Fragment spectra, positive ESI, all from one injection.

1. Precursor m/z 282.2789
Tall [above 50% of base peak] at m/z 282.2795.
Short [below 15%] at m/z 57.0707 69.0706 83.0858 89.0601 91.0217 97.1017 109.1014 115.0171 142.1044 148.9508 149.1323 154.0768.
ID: Ion formula C18H36NO+; adduct and structure open. (p = 0.96). Eluted at 0.3 min.
Peaks: 57.0707: C4H9+; 69.0706: C5H9+; 83.0858: C6H11+; 97.1017: C7H13+; 109.1014: C8H13+; 149.1323: C11H17+; 282.2795: precursor

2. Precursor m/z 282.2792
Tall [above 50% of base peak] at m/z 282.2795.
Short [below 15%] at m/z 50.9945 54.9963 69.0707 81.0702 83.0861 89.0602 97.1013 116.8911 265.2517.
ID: Ion formula C18H36NO+; adduct and structure open. (p = 0.99). Eluted at 0.9 min.
Peaks: 69.0707: C5H9+; 81.0702: C6H9+; 83.0861: C6H11+; 97.1013: C7H13+; 282.2795: precursor

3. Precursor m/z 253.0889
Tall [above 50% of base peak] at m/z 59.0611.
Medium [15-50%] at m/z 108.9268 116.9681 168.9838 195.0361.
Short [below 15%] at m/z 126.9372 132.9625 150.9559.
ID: Unassigned. Eluted at 1.0 min.

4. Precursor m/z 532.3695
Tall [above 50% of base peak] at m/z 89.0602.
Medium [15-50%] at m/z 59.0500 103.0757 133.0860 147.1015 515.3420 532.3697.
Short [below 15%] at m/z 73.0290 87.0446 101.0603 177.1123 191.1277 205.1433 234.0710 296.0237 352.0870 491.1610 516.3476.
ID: Ion C24H54NO11+, likely [M+NH4]+ of C24H50O11; structure open. Likely class: Organooxygen compounds. (p = 0.93). Eluted at 1.8 min.
Peaks: 59.0500: C3H7O+; 73.0290: C3H5O2+; 87.0446: C4H7O2+; 89.0602: C4H9O2+; 101.0603: C5H9O2+; 103.0757: C5H11O2+; 133.0860: C6H13O3+; 147.1015: C7H15O3+; 177.1123: C8H17O4+; 191.1277: C9H19O4+; 205.1433: C10H21O4+; 532.3697: precursor
Ranked candidates for C24H50O11 [M+NH4]+: COCCOCCOCCOCCOCCOCCOCCOCCOCCOCCOC(C)C (11%); other (89%)

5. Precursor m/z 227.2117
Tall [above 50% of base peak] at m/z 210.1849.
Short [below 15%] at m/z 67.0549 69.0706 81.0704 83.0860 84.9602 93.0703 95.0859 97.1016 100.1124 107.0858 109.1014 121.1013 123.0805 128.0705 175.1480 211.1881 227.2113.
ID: Ion formula C13H27N2O+; adduct and structure open. (p = 0.95). Eluted at 1.9 min.
Peaks: 67.0549: C5H7+; 69.0706: C5H9+; 81.0704: C6H9+; 83.0860: C6H11+; 95.0859: C7H11+; 107.0858: C8H11+; 109.1014: C8H13+; 121.1013: C9H13+; 123.0805: C8H11O+; 210.1849: C13H24NO+; 227.2113: precursor

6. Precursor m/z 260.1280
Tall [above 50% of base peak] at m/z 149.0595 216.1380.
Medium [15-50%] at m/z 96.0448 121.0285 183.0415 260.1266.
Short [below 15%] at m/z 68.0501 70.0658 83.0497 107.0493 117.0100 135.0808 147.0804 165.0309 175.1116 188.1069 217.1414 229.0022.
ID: Ion formula C15H18NO3+; adduct and structure open. (p = 0.97). Eluted at 1.9 min.
Peaks: 68.0501: C4H6N+; 83.0497: C5H7O+; 96.0448: C5H6NO+; 107.0493: C7H7O+; 121.0285: C7H5O2+; 147.0804: C10H11O+; 149.0595: C9H9O2+; 175.1116: C12H15O+; 188.1069: C12H14NO+; 216.1380: C14H18NO+; 260.1266: precursor

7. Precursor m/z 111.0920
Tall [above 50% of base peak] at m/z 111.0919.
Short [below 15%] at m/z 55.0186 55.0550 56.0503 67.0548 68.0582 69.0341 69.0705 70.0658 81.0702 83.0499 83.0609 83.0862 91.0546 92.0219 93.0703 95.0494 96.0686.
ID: Ion formula C6H11N2+; adduct and structure open. (p = 1.00). Eluted at 1.9 min.
Peaks: 55.0550: C4H7+; 56.0503: C3H6N+; 67.0548: C5H7+; 69.0705: C5H9+; 70.0658: C4H8N+; 83.0609: C4H7N2+; 111.0919: precursor

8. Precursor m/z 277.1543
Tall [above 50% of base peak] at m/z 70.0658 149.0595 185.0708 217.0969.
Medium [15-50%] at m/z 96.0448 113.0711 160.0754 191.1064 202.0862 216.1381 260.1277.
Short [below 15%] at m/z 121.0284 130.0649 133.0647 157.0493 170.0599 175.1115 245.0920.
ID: Ion formula C15H21N2O3+; adduct and structure open. (p = 0.92). Eluted at 1.9 min.
Peaks: 70.0658: C4H8N+; 96.0448: C5H6NO+; 113.0711: C5H9N2O+; 121.0284: C7H5O2+; 130.0649: C9H8N+; 133.0647: C9H9O+; 149.0595: C9H9O2+; 160.0754: C10H10NO+; 175.1115: C12H15O+; 191.1064: C12H15O2+; 202.0862: C12H12NO2+; 216.1381: C14H18NO+; 217.0969: C12H13N2O2+

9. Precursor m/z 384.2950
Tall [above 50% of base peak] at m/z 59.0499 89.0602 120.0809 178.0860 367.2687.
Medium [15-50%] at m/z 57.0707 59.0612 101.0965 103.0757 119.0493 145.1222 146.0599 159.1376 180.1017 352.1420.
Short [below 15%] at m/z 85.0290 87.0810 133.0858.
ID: Ion formula C18H42NO7+; adduct and structure open. Likely class: Organooxygen compounds. (p = 0.94). Eluted at 2.0 min.
Peaks: 57.0707: C4H9+; 59.0499: C3H7O+; 85.0290: C4H5O2+; 87.0810: C5H11O+; 89.0602: C4H9O2+; 101.0965: C6H13O+; 103.0757: C5H11O2+; 119.0493: C8H7O+; 133.0858: C6H13O3+; 145.1222: C8H17O2+; 159.1376: C9H19O2+; 180.1017: C10H14NO2+

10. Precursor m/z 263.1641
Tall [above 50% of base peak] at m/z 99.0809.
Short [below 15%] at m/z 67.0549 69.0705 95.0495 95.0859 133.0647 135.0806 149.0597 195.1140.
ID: Ion C16H23O3+, likely [M+H]+ of C16H22O3; structure open. (p = 0.91). Eluted at 2.5 min.
Peaks: 67.0549: C5H7+; 69.0705: C5H9+; 95.0495: C6H7O+; 99.0809: C6H11O+; 133.0647: C9H9O+; 135.0806: C9H11O+; 149.0597: C9H9O2+

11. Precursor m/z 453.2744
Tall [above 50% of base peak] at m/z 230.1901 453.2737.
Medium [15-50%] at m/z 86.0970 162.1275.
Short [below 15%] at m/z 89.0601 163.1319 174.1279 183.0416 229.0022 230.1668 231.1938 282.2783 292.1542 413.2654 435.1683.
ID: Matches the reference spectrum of Repaglinide. Formula C27H36N2O4, ion [M+H]+, structure C(O)(Cc1ccc(C(=O)O)c(OCC)c1)=NC(CC(C)C)c1ccccc1N1CCCCC1. Class: Piperidines. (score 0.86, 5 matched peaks). Eluted at 2.9 min.
Peaks: 86.0970: C5H12N+ (piece *N1CCCCC1); 162.1275: C11H16N+ (piece *c1ccccc1N1CCCCC1); 174.1279: C12H16N+; 230.1901: C16H24N+ (piece *C(CC(C)C)c1ccccc1N1CCCCC1); 292.1542: C16H22NO4+ (piece *C(CC(C)C)N=C(O)Cc1ccc(C(=O)O)c(OCC)c1); 453.2737: precursor

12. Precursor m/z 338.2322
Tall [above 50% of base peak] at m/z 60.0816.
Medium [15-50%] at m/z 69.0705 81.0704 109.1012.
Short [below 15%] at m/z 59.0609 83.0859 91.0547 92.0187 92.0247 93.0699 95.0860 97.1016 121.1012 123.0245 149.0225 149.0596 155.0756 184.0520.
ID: Ion formula C19H32NO4+; adduct and structure open. (p = 0.97). Eluted at 3.0 min.
Peaks: 69.0705: C5H9+; 81.0704: C6H9+; 83.0859: C6H11+; 91.0547: C7H7+; 93.0699: C7H9+; 95.0860: C7H11+; 97.1016: C7H13+; 109.1012: C8H13+; 121.1012: C9H13+; 149.0596: C9H9O2+

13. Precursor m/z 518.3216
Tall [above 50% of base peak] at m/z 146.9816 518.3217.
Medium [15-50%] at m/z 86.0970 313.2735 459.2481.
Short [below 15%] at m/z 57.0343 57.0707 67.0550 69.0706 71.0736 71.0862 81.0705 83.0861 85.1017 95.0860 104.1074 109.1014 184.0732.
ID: Ion formula C24H50NNaO7P+; adduct and structure open. Likely class: Glycerophospholipids. (p = 1.00). Eluted at 3.6 min.
Peaks: 57.0707: C4H9+; 71.0862: C5H11+; 81.0705: C6H9+; 83.0861: C6H11+; 85.1017: C6H13+; 86.0970: C5H12N+; 95.0860: C7H11+; 104.1074: C5H14NO+; 109.1014: C8H13+; 146.9816: C2H5NaO4P+; 313.2735: C19H37O3+; 459.2481: C21H41NaO7P+; 518.3217: precursor

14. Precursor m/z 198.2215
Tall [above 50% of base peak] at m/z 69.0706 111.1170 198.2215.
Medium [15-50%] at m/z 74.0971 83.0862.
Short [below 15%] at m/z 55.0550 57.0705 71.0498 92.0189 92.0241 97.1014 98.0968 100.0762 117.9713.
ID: Ion formula C13H28N+; adduct and structure open. Likely class: Organonitrogen compounds. (p = 1.00). Eluted at 3.8 min.
Peaks: 55.0550: C4H7+; 69.0706: C5H9+; 74.0971: C4H12N+; 83.0862: C6H11+; 97.1014: C7H13+; 98.0968: C6H12N+; 111.1170: C8H15+; 198.2215: precursor

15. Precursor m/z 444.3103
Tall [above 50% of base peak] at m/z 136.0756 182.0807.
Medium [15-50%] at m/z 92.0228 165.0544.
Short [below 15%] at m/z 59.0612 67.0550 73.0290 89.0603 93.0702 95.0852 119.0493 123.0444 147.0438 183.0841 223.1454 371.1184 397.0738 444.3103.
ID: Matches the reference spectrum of FA 18:2 amide of tyrosine: C27H41NO4, ion [M+H]+. The chain is known only by its carbons and double bonds. Class: N-acyl amide. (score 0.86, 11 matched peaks). Eluted at 3.8 min.
Peaks: 93.0702: C7H9+; 95.0852: C7H11+; 119.0493: C8H7O+; 123.0444: C7H7O2+; 136.0756: C8H10NO+; 147.0438: C9H7O2+; 165.0544: C9H9O3+; 182.0807: C9H12NO3+; 444.3103: precursor

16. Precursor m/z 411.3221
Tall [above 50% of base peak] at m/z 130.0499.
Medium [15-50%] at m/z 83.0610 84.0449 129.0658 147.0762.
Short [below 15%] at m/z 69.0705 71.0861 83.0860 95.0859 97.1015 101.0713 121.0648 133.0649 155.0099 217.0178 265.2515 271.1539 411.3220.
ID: Ion C23H43N2O4+, likely [M+H]+ of C23H42N2O4; structure open. Likely class: Carboxylic acids and derivatives. (p = 0.98). Eluted at 4.0 min.
Peaks: 69.0705: C5H9+; 71.0861: C5H11+; 83.0610: C4H7N2+; 83.0860: C6H11+; 84.0449: C4H6NO+; 95.0859: C7H11+; 101.0713: C4H9N2O+; 121.0648: C8H9O+; 129.0658: C5H9N2O2+; 130.0499: C5H8NO3+; 133.0649: C9H9O+; 147.0762: C5H11N2O3+; 411.3220: precursor

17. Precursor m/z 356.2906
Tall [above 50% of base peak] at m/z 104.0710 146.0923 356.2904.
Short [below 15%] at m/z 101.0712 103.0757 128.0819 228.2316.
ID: Ion C19H38N3O3+, likely [M+H]+ of C19H37N3O3; structure open. (p = 0.97). Eluted at 4.0 min.
Peaks: 104.0710: C4H10NO2+; 128.0819: C5H10N3O+; 146.0923: C5H12N3O2+; 356.2904: precursor
Ranked candidates for C19H37N3O3 [M+H]+: CCCCCCCCCCCCCC(=O)NC(=N)N(C)CC(=O)OC (in silico) (15%); other (85%)

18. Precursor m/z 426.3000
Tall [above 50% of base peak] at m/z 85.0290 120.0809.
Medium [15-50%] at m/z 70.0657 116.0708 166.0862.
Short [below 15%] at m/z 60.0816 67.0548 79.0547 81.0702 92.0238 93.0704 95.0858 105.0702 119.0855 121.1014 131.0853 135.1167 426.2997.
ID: Ion C27H40NO3+, likely [M+H]+ of C27H39NO3; structure open. Likely class: Carboxylic acids and derivatives. (p = 0.79). Eluted at 4.2 min.
Peaks: 60.0816: C3H10N+; 67.0548: C5H7+; 70.0657: C4H8N+; 81.0702: C6H9+; 85.0290: C4H5O2+; 93.0704: C7H9+; 95.0858: C7H11+; 116.0708: C5H10NO2+; 120.0809: C8H10N+; 135.1167: C10H15+; 166.0862: C9H12NO2+; 426.2997: precursor

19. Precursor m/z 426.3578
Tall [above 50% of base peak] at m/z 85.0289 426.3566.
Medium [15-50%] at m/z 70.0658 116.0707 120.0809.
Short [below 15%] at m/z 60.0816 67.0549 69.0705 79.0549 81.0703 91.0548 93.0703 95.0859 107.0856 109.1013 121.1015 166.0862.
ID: Tentative: CAR 18:1 (C25H47NO4, [M+H]+). Double-bond position and branching are not determined. Compound class: acylcarnitine. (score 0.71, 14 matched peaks). Eluted at 4.3 min.
Peaks: 60.0816: C3H10N+; 67.0549: C5H7+; 69.0705: C5H9+; 81.0703: C6H9+; 85.0289: C4H5O2+; 95.0859: C7H11+; 109.1013: C8H13+; 121.1015: C9H13+; 426.3566: precursor

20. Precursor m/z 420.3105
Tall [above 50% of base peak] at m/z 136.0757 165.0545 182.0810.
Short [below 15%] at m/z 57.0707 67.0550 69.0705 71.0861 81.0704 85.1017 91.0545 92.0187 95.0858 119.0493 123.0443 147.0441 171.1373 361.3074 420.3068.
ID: [M+H]+ of Tyr-C16:0 (C25H41NO4); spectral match. CCCCCCCCCCCCCCCC(=O)NC(Cc1ccc(O)cc1)C(=O)O The spectrum does not place double bonds or branches. Class: Organic acids and derivatives > Carboxylic acids and derivatives. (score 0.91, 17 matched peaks). Eluted at 4.4 min.
Peaks: 57.0707: C4H9+; 67.0550: C5H7+; 69.0705: C5H9+; 71.0861: C5H11+; 81.0704: C6H9+; 85.1017: C6H13+; 91.0545: C7H7+; 95.0858: C7H11+; 119.0493: C8H7O+; 123.0443: C7H7O2+; 136.0757: C8H10NO+; 147.0441: C9H7O2+; 165.0545: C9H9O3+; 182.0810: C9H12NO3+

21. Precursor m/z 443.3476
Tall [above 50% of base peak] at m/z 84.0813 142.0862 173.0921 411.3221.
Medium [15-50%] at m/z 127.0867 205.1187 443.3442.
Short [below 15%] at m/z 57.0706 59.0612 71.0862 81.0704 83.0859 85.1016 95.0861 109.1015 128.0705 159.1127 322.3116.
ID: Ion C24H47N2O5+, likely [M+H]+ of C24H46N2O5; structure open. Likely class: Carboxylic acids and derivatives. (p = 0.99). Eluted at 4.4 min.
Peaks: 57.0706: C4H9+; 59.0612: C2H7N2+; 71.0862: C5H11+; 81.0704: C6H9+; 83.0859: C6H11+; 84.0813: C5H10N+; 85.1016: C6H13+; 95.0861: C7H11+; 109.1015: C8H13+; 127.0867: C6H11N2O+; 128.0705: C6H10NO2+; 142.0862: C7H12NO2+; 159.1127: C7H15N2O2+; 173.0921: C7H13N2O3+; 205.1187: C8H17N2O4+; 322.3116: C21H40NO+; 411.3221: C23H43N2O4+; 443.3442: precursor

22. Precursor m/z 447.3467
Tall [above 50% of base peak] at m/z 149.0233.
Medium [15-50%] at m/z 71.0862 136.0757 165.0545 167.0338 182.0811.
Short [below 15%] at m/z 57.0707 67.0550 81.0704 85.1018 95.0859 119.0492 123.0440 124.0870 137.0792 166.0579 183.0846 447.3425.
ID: Ion C28H47O4+, likely [M+H]+ of C28H46O4; structure open. (p = 0.92). Eluted at 4.5 min.
Peaks: 57.0707: C4H9+; 71.0862: C5H11+; 81.0704: C6H9+; 85.1018: C6H13+; 95.0859: C7H11+; 119.0492: C8H7O+; 123.0440: C7H7O2+; 149.0233: C8H5O3+; 165.0545: C9H9O3+; 167.0338: C8H7O4+

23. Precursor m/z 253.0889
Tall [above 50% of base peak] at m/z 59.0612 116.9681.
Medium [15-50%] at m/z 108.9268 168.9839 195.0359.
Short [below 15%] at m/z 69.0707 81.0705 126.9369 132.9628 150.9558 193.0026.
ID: Not annotated. Eluted at 4.5 min.

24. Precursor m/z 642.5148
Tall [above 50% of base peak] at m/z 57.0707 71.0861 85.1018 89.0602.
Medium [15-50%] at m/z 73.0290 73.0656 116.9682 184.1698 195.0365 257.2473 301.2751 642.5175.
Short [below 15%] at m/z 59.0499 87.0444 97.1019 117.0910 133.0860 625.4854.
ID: Ion formula C33H72NO10+; adduct and structure open. Likely class: Organooxygen compounds. (p = 0.99). Eluted at 4.6 min.
Peaks: 57.0707: C4H9+; 59.0499: C3H7O+; 71.0861: C5H11+; 73.0290: C3H5O2+; 73.0656: C4H9O+; 85.1018: C6H13+; 87.0444: C4H7O2+; 89.0602: C4H9O2+; 97.1019: C7H13+; 117.0910: C6H13O2+; 133.0860: C6H13O3+; 184.1698: C11H22NO+; 257.2473: C16H33O2+; 301.2751: C18H37O3+; 642.5175: precursor

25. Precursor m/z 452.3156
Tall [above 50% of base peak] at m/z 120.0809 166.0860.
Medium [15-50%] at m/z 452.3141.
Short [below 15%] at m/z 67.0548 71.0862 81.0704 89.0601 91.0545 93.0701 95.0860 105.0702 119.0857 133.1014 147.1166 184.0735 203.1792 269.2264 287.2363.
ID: Ion C29H42NO3+, likely [M+H]+ of C29H41NO3; structure open. Likely class: Carboxylic acids and derivatives. (p = 0.97). Eluted at 4.7 min.
Peaks: 67.0548: C5H7+; 71.0862: C5H11+; 81.0704: C6H9+; 91.0545: C7H7+; 93.0701: C7H9+; 95.0860: C7H11+; 105.0702: C8H9+; 119.0857: C9H11+; 120.0809: C8H10N+; 133.1014: C10H13+; 147.1166: C11H15+; 166.0860: C9H12NO2+; 203.1792: C15H23+; 269.2264: C20H29+; 452.3141: precursor

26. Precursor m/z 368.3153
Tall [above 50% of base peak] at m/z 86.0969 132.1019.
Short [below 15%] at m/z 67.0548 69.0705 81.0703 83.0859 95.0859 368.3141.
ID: Lipid FA 16:1 amide of leucine (C22H41NO3, [M+H]+); chains and positions are not fixed. (p = 0.95). Eluted at 4.9 min.
Peaks: 69.0705: C5H9+; 81.0703: C6H9+; 83.0859: C6H11+; 86.0969: C5H12N+; 95.0859: C7H11+; 132.1019: C6H14NO2+; 368.3141: precursor

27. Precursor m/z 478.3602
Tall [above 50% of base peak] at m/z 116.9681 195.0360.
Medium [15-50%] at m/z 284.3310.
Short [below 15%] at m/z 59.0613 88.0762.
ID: No annotation. Eluted at 5.3 min.

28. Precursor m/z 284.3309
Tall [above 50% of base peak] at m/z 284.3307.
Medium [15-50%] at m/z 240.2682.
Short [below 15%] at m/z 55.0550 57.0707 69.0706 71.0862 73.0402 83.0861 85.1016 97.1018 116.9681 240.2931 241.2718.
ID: Ion formula C19H42N+; adduct and structure open. (p = 1.00). Eluted at 5.4 min.
Peaks: 55.0550: C4H7+; 57.0707: C4H9+; 69.0706: C5H9+; 71.0862: C5H11+; 83.0861: C6H11+; 85.1016: C6H13+; 97.1018: C7H13+; 240.2682: C16H34N+; 284.3307: precursor

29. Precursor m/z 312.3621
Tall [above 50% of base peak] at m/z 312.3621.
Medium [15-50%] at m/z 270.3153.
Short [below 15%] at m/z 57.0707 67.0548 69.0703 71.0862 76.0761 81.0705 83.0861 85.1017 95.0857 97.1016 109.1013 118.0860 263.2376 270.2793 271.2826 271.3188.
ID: Ion formula C21H46N+; adduct and structure open. Likely class: Organonitrogen compounds. (p = 0.99). Eluted at 5.4 min.
Peaks: 57.0707: C4H9+; 69.0703: C5H9+; 71.0862: C5H11+; 83.0861: C6H11+; 85.1017: C6H13+; 97.1016: C7H13+; 270.3153: C18H40N+; 312.3621: precursor

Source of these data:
Source: Homo sapiens
Mass spectrometer: Q-Exactive MS
Study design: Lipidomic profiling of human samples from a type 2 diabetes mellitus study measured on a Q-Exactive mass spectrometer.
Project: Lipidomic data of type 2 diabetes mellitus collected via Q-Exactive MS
Tags: metabolomics
